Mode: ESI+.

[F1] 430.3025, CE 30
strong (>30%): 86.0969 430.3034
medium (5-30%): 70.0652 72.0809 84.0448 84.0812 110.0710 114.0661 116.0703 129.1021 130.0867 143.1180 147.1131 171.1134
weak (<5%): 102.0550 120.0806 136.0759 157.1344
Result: C20H40N5O5+; most likely C20H39N5O5 as [M+H]+. No structure assigned. Class: Polypeptides. RT = 335 s.
Fragment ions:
- 430.3034 C20H40N5O5+ precursor
- 171.1134 C8H15N2O2+
- 157.1344 C8H17N2O+
- 147.1131 C6H15N2O2+
- 143.1180 C7H15N2O+
- 136.0759 C8H10NO+
- 130.0867 C6H12NO2+
- 129.1021 C6H13N2O+
- 120.0806 C8H10N+
- 116.0703 C5H10NO2+
- 114.0661 C4H8N3O+
- 110.0710 C5H8N3+
- 102.0550 C4H8NO2+
- 86.0969 C5H12N+
- 84.0812 C5H10N+
- 84.0448 C4H6NO+
- 72.0809 C4H10N+
- 70.0652 C4H8N+

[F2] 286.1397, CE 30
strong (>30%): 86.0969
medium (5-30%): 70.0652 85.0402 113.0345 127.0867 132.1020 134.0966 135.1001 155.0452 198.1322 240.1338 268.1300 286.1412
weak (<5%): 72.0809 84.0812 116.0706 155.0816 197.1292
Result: C12H20N3O5+; most likely C12H19N3O5 as [M+H]+. No structure assigned. Class: Carboxylic acids and derivatives. RT = 338 s.
Structure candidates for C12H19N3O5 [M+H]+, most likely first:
- CC(C)CC(NC(=O)CCC1NC(=O)NC1=O)C(=O)O: 0.25
- other: 0.75
Fragment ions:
- 286.1412 C12H20N3O5+ precursor
- 268.1300 C12H18N3O4+
- 240.1338 C11H18N3O3+
- 155.0816 C7H11N2O2+
- 155.0452 C6H7N2O3+
- 134.0966 C9H12N+
- 132.1020 C6H14NO2+
- 127.0867 C6H11N2O+
- 116.0706 C5H10NO2+
- 113.0345 C4H5N2O2+
- 86.0969 C5H12N+
- 85.0402 C3H5N2O+
- 84.0812 C5H10N+
- 70.0652 C4H8N+

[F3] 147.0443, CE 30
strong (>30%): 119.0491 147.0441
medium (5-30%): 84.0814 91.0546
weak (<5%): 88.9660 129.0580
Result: Composition C9H7O2+; not identified further. RT = 350 s.
Fragment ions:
- 147.0441 C9H7O2+ precursor
- 119.0491 C8H7O+
- 91.0546 C7H7+

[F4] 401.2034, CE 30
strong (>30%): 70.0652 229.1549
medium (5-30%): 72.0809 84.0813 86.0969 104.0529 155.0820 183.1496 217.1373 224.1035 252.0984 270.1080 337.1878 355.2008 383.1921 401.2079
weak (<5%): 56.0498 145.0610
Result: C17H29N4O7+; most likely C17H28N4O7 as [M+H]+. No structure assigned. Class: Polypeptides. RT = 348 s.
Structure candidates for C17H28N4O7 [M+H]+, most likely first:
- CCC(C)C(NC(=O)C1CCCN1C(=O)CNC(=O)C(N)CC(=O)O)C(=O)O (in silico): 0.09
- CC(C)CC(NC(=O)C1CCCN1C(=O)CNC(=O)C(N)CC(=O)O)C(=O)O (in silico): 0.04
- other: 0.87
Fragment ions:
- 401.2079 C17H29N4O7+ precursor
- 383.1921 C17H27N4O6+
- 337.1878 C16H25N4O4+
- 270.1080 C11H16N3O5+
- 252.0984 C11H14N3O4+
- 229.1549 C11H21N2O3+
- 224.1035 C10H14N3O3+
- 183.1496 C10H19N2O+
- 155.0820 C7H11N2O2+
- 86.0969 C5H12N+
- 84.0813 C5H10N+
- 72.0809 C4H10N+
- 70.0652 C4H8N+

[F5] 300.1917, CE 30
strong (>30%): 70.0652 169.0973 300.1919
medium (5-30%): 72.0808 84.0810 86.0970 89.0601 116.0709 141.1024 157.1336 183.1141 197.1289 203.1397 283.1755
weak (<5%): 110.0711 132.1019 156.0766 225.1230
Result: C14H26N3O4+; most likely C14H25N3O4 as [M+H]+. No structure assigned. Class: Carboxylic acids and derivatives. RT = 337 s.
Structure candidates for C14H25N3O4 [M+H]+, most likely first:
- Ala-Ile-Pro, CCC(C)C(NC(=O)C(C)N)C(=O)N1CCCC1C(=O)O: 0.20
- Ala-Leu-Pro, CC(C)CC(NC(=O)C(C)N)C(=O)N1CCCC1C(=O)O: 0.07
- other: 0.73
Fragment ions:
- 300.1919 C14H26N3O4+ precursor
- 225.1230 C11H17N2O3+
- 203.1397 C9H19N2O3+
- 197.1289 C10H17N2O2+
- 169.0973 C8H13N2O2+
- 157.1336 C8H17N2O+
- 156.0766 C6H10N3O2+
- 141.1024 C7H13N2O+
- 116.0709 C5H10NO2+
- 86.0970 C5H12N+
- 84.0810 C5H10N+
- 72.0808 C4H10N+
- 70.0652 C4H8N+

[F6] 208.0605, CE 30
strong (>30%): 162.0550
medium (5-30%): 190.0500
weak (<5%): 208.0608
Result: C10H10NO4+; most likely C10H9NO4 as [M+H]+. No structure assigned. RT = 345 s.
Structure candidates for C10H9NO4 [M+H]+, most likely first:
- 2-(6-hydroxy-2-oxo-1,3-dihydroindol-3-yl)acetic acid, O=C(O)CC1C(=O)Nc2cc(O)ccc21: 0.10
- 2-(5-hydroxy-2-oxo-1,3-dihydroindol-3-yl)acetic acid, O=C(O)CC1C(=O)Nc2ccc(O)cc21 (in silico): 0.04
- other: 0.86
Fragment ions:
- 208.0608 C10H10NO4+ precursor
- 190.0500 C10H8NO3+
- 162.0550 C9H8NO2+

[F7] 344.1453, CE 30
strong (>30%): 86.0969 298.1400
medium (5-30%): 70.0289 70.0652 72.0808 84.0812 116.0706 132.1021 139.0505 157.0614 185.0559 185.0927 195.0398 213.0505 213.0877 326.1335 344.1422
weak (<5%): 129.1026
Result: Composition C14H22N3O7+; not identified further. This ion alone may not settle the call. RT = 334 s.
Fragment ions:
- 344.1422 C14H22N3O7+ precursor
- 298.1400 C13H20N3O5+
- 213.0877 C9H13N2O4+
- 213.0505 C8H9N2O5+
- 195.0398 C8H7N2O4+
- 185.0927 C8H13N2O3+
- 185.0559 C7H9N2O4+
- 157.0614 C6H9N2O3+
- 139.0505 C6H7N2O2+
- 132.1021 C6H14NO2+
- 129.1026 C6H13N2O+
- 116.0706 C5H10NO2+
- 86.0969 C5H12N+
- 84.0812 C5H10N+
- 72.0808 C4H10N+
- 70.0652 C4H8N+
- 70.0289 C3H4NO+

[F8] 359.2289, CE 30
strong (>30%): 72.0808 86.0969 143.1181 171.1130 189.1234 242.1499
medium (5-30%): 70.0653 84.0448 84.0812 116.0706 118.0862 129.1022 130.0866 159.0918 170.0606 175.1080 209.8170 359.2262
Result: C16H31N4O5+; most likely C16H30N4O5 as [M+H]+. No structure assigned. RT = 338 s.
Fragment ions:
- 359.2262 C16H31N4O5+ precursor
- 242.1499 C11H20N3O3+
- 189.1234 C8H17N2O3+
- 175.1080 C7H15N2O3+
- 171.1130 C8H15N2O2+
- 170.0606 C11H8NO+
- 159.0918 C10H11N2+
- 143.1181 C7H15N2O+
- 130.0866 C6H12NO2+
- 129.1022 C6H13N2O+
- 118.0862 C5H12NO2+
- 116.0706 C5H10NO2+
- 86.0969 C5H12N+
- 84.0812 C5H10N+
- 84.0448 C4H6NO+
- 72.0808 C4H10N+
- 70.0653 C4H8N+

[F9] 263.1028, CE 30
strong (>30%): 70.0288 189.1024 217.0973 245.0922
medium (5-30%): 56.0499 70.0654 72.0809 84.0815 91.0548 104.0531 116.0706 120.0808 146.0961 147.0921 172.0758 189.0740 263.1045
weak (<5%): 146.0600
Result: C13H15N2O4+; most likely C13H14N2O4 as [M+H]+. No structure assigned. Class: Carboxylic acids and derivatives. RT = 353 s.
Structure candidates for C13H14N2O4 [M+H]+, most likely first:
- O=C(O)CC1NC(=O)C(Cc2ccccc2)NC1=O: 0.24
- 2-(3-amino-2,5-dioxopyrrolidin-1-yl)-3-phenylpropanoic acid, NC1CC(=O)N(C(Cc2ccccc2)C(=O)O)C1=O: 0.04
- 6-amino-3-benzyl-1,4-oxazocane-2,5,8-trione, NC1CC(=O)OC(=O)C(Cc2ccccc2)NC1=O: 0.04
- 5-benzyl-1-methyl-3,6-dioxopiperazine-2-carboxylic acid, CN1C(=O)C(Cc2ccccc2)NC(=O)C1C(=O)O: 0.04
- other: 0.64
Fragment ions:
- 263.1045 C13H15N2O4+ precursor
- 245.0922 C13H13N2O3+
- 217.0973 C12H13N2O2+
- 189.1024 C11H13N2O+
- 172.0758 C11H10NO+
- 147.0921 C9H11N2+
- 146.0961 C10H12N+
- 146.0600 C9H8NO+
- 120.0808 C8H10N+
- 116.0706 C5H10NO2+
- 91.0548 C7H7+
- 84.0815 C5H10N+
- 72.0809 C4H10N+
- 70.0654 C4H8N+
- 70.0288 C3H4NO+
- 56.0499 C3H6N+

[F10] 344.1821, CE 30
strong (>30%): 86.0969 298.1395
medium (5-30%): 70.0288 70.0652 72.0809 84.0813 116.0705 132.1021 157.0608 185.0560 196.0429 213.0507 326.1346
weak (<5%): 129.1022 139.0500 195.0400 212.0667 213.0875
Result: C15H26N3O6+; most likely C15H25N3O6 as [M+H]+. No structure assigned. RT = 335 s.
Fragment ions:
- 298.1395 C13H20N3O5+
- 213.0507 C8H9N2O5+
- 212.0667 C8H10N3O4+
- 185.0560 C7H9N2O4+
- 157.0608 C6H9N2O3+
- 139.0500 C6H7N2O2+
- 132.1021 C6H14NO2+
- 129.1022 C6H13N2O+
- 116.0705 C5H10NO2+
- 86.0969 C5H12N+
- 84.0813 C5H10N+
- 72.0809 C4H10N+
- 70.0652 C4H8N+
- 70.0288 C3H4NO+

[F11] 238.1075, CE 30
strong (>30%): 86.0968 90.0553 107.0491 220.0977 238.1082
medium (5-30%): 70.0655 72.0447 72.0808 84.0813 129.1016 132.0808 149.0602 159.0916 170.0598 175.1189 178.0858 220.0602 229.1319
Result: C12H16NO4+; most likely C12H15NO4 as [M+H]+. No structure assigned. RT = 334 s.
Structure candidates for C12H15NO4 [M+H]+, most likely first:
- 3-[3-(4-hydroxyphenyl)propanoylamino]propanoic acid, O=C(O)CCNC(=O)CCc1ccc(O)cc1: 0.52
- 2-[3-(4-hydroxyphenyl)propanoylamino]propanoic acid, CC(NC(=O)CCc1ccc(O)cc1)C(=O)O: 0.04
- other: 0.44
Fragment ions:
- 238.1082 C12H16NO4+ precursor
- 220.0977 C12H14NO3+
- 178.0858 C10H12NO2+
- 170.0598 C11H8NO+
- 149.0602 C9H9O2+
- 132.0808 C9H10N+
- 107.0491 C7H7O+
- 90.0553 C3H8NO2+
- 86.0968 C5H12N+
- 84.0813 C5H10N+
- 72.0808 C4H10N+
- 72.0447 C3H6NO+
- 70.0655 C4H8N+

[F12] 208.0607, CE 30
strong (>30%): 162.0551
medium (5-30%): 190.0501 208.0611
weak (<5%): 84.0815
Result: C10H10NO4+; most likely C10H9NO4 as [M+H]+. No structure assigned. RT = 349 s.
Structure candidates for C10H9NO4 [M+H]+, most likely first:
- 2-(6-hydroxy-2-oxo-1,3-dihydroindol-3-yl)acetic acid, O=C(O)CC1C(=O)Nc2cc(O)ccc21: 0.10
- 2-(5-hydroxy-2-oxo-1,3-dihydroindol-3-yl)acetic acid, O=C(O)CC1C(=O)Nc2ccc(O)cc21 (in silico): 0.04
- other: 0.86
Fragment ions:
- 208.0611 C10H10NO4+ precursor
- 190.0501 C10H8NO3+
- 162.0551 C9H8NO2+

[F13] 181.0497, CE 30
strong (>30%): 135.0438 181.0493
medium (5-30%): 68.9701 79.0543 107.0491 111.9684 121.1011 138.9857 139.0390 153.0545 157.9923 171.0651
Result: Composition C9H9O4+; not identified further. RT = 350 s.
Structure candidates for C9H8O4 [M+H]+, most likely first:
- 2-methyl-7,8-dihydropyrano[3,2-b]pyran-4,6-dione, Cc1cc(=O)c2c(o1)CCC(=O)O2: 0.12
- 5,6,7-trihydroxy-2,3-dihydroinden-1-one, O=C1CCc2cc(O)c(O)c(O)c21: 0.05
- 4,5,6-trihydroxy-2,3-dihydroinden-1-one, O=C1CCc2c1cc(O)c(O)c2O: 0.05
- Caffeic acid, O=C(O)C=Cc1ccc(O)c(O)c1: 0.04
- other: 0.74
Fragment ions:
- 181.0493 C9H9O4+ precursor
- 153.0545 C8H9O3+
- 139.0390 C7H7O3+
- 135.0438 C8H7O2+
- 107.0491 C7H7O+
- 79.0543 C6H7+

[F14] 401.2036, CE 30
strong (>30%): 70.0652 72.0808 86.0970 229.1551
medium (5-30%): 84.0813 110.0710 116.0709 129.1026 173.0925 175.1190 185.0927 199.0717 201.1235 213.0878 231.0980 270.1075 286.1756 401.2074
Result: C17H29N4O7+; most likely C17H28N4O7 as [M+H]+. No structure assigned. RT = 337 s.
Fragment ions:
- 401.2074 C17H29N4O7+ precursor
- 286.1756 C13H24N3O4+
- 231.0980 C9H15N2O5+
- 229.1551 C11H21N2O3+
- 213.0878 C9H13N2O4+
- 201.1235 C9H17N2O3+
- 199.0717 C8H11N2O4+
- 185.0927 C8H13N2O3+
- 175.1190 C6H15N4O2+
- 173.0925 C7H13N2O3+
- 129.1026 C6H13N2O+
- 116.0709 C5H10NO2+
- 110.0710 C5H8N3+
- 86.0970 C5H12N+
- 84.0813 C5H10N+
- 72.0808 C4H10N+
- 70.0652 C4H8N+

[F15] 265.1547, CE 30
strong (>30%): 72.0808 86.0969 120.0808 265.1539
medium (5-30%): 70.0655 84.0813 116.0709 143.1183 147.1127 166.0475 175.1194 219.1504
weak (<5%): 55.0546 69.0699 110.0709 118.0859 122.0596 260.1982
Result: C14H21N2O3+; most likely C14H20N2O3 as [M+H]+. No structure assigned. Class: Carboxylic acids and derivatives. RT = 339 s.
Structure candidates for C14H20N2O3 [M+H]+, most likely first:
- Phenylalanylvaline, CC(C)C(NC(=O)C(N)Cc1ccccc1)C(=O)O: 0.22
- CC(C)C(NC(=O)CNCc1ccccc1)C(=O)O: 0.13
- Valylphenylalanine, CC(C)C(N)C(=O)NC(Cc1ccccc1)C(=O)O: 0.03
- other: 0.62
Fragment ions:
- 265.1539 C14H21N2O3+ precursor
- 219.1504 C13H19N2O+
- 147.1127 C6H15N2O2+
- 143.1183 C7H15N2O+
- 122.0596 C7H8NO+
- 120.0808 C8H10N+
- 116.0709 C5H10NO2+
- 86.0969 C5H12N+
- 84.0813 C5H10N+
- 72.0808 C4H10N+
- 70.0655 C4H8N+
- 69.0699 C5H9+
- 55.0546 C4H7+

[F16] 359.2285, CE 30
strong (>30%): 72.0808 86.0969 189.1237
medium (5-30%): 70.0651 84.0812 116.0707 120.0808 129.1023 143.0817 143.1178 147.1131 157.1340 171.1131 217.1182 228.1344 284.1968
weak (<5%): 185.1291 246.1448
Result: C16H31N4O5+; most likely C16H30N4O5 as [M+H]+. No structure assigned. Class: Polypeptides. RT = 343 s.
Fragment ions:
- 284.1968 C14H26N3O3+
- 246.1448 C10H20N3O4+
- 228.1344 C10H18N3O3+
- 217.1182 C9H17N2O4+
- 189.1237 C8H17N2O3+
- 185.1291 C9H17N2O2+
- 171.1131 C8H15N2O2+
- 157.1340 C8H17N2O+
- 147.1131 C6H15N2O2+
- 143.1178 C7H15N2O+
- 143.0817 C6H11N2O2+
- 129.1023 C6H13N2O+
- 120.0808 C8H10N+
- 116.0707 C5H10NO2+
- 86.0969 C5H12N+
- 84.0812 C5H10N+
- 72.0808 C4H10N+
- 70.0651 C4H8N+

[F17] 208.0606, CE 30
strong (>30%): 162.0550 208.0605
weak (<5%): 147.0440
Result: Composition C10H10NO4+; not identified further. RT = 335 s.
Fragment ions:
- 208.0605 C10H10NO4+ precursor
- 162.0550 C9H8NO2+

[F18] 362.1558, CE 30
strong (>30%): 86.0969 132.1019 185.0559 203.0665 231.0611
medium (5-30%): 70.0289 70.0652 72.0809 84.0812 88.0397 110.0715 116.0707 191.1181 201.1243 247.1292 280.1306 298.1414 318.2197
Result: C14H24N3O8+; most likely C14H23N3O8 as [M+H]+. No structure assigned. Class: Polypeptides. RT = 334 s.
Structure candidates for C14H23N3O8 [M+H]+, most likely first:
- Asp-Asp-Leu, CC(C)CC(NC(=O)C(CC(=O)O)NC(=O)C(N)CC(=O)O)C(=O)O: 0.08
- Asp-Asp-Ile, CCC(C)C(NC(=O)C(CC(=O)O)NC(=O)C(N)CC(=O)O)C(=O)O: 0.08
- other: 0.84
Fragment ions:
- 247.1292 C10H19N2O5+
- 231.0611 C8H11N2O6+
- 203.0665 C7H11N2O5+
- 201.1243 C9H17N2O3+
- 191.1181 C11H15N2O+
- 185.0559 C7H9N2O4+
- 132.1019 C6H14NO2+
- 116.0707 C5H10NO2+
- 110.0715 C5H8N3+
- 88.0397 C3H6NO2+
- 86.0969 C5H12N+
- 84.0812 C5H10N+
- 72.0809 C4H10N+
- 70.0652 C4H8N+
- 70.0289 C3H4NO+

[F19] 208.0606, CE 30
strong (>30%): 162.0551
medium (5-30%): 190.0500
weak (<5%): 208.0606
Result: C10H10NO4+; most likely C10H9NO4 as [M+H]+. No structure assigned. RT = 340 s.
Structure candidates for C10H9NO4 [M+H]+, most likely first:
- 2-(6-hydroxy-2-oxo-1,3-dihydroindol-3-yl)acetic acid, O=C(O)CC1C(=O)Nc2cc(O)ccc21: 0.10
- 2-(5-hydroxy-2-oxo-1,3-dihydroindol-3-yl)acetic acid, O=C(O)CC1C(=O)Nc2ccc(O)cc21 (in silico): 0.04
- other: 0.86
Fragment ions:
- 208.0606 C10H10NO4+ precursor
- 190.0500 C10H8NO3+
- 162.0551 C9H8NO2+

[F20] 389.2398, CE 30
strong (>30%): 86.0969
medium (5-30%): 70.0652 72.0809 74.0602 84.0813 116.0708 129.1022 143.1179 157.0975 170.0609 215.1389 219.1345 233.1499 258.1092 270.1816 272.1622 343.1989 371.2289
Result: C17H33N4O6+; most likely C17H32N4O6 as [M+H]+. No structure assigned. Class: Polypeptides. RT = 352 s.
Fragment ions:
- 371.2289 C17H31N4O5+
- 343.1989 C15H27N4O5+
- 270.1816 C13H24N3O3+
- 258.1092 C10H16N3O5+
- 233.1499 C10H21N2O4+
- 219.1345 C9H19N2O4+
- 215.1389 C10H19N2O3+
- 170.0609 C11H8NO+
- 157.0975 C7H13N2O2+
- 143.1179 C7H15N2O+
- 129.1022 C6H13N2O+
- 116.0708 C5H10NO2+
- 86.0969 C5H12N+
- 84.0813 C5H10N+
- 74.0602 C3H8NO+
- 72.0809 C4H10N+
- 70.0652 C4H8N+

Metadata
Instrument: Thermo Q Exactive Orbitrap
Study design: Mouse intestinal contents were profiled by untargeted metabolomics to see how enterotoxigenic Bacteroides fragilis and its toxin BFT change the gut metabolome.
Run type: pooled QC
This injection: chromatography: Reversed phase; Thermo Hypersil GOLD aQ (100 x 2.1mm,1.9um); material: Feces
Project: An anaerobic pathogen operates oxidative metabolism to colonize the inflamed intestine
